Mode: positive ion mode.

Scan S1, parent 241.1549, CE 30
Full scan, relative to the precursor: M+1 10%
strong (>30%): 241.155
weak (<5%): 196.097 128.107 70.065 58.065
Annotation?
Composition C12H21N2O3+; not identified further. Estimated probability 0.99. Retention 430 s.
Peak formulas, by exact mass: 241.155: C12H21N2O3+ (precursor); 196.097: C10H14NO3+ (C2H7N lost); 128.107: C7H14NO+; 70.065: C4H8N+; 58.065: C3H8N+

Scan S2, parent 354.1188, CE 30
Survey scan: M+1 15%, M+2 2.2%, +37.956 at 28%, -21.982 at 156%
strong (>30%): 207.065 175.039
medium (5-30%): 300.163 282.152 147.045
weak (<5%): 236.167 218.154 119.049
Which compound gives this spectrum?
Composition C16H20NO8+; not identified further. Estimated probability 1.00. Retention 429 s.
Peak formulas, by exact mass: 207.065: C11H11O4+; 175.039: C10H7O3+; 147.045: C9H7O2+; 119.049: C8H7O+

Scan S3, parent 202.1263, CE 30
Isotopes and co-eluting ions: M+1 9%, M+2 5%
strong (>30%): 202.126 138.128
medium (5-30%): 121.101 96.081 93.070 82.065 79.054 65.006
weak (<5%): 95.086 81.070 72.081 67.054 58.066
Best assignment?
[M+H]+, C10H19NOS, CS(=O)CCCCCCCCC#N, 9-methanesulfinylnonanenitrile [level 2]. (Organosulfur compounds > Sulfoxides). Retention 430 s.
Peak formulas, by exact mass: 202.126: C10H20NOS+ (precursor); 138.128: C9H16N+ (CH4OS lost); 121.101: C9H13+ (CH7NOS lost); 96.081: C6H10N+; 95.086: C7H11+; 93.070: C7H9+; 82.065: C5H8N+; 81.070: C6H9+; 79.054: C6H7+

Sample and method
Species: Arabidopsis thaliana
Mass spectrometer: Thermo Q Exactive HF hybrid Orbitrap
Sample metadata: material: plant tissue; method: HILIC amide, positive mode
Title: Arabidopsis Nit1 knockout metabolomics
Accession: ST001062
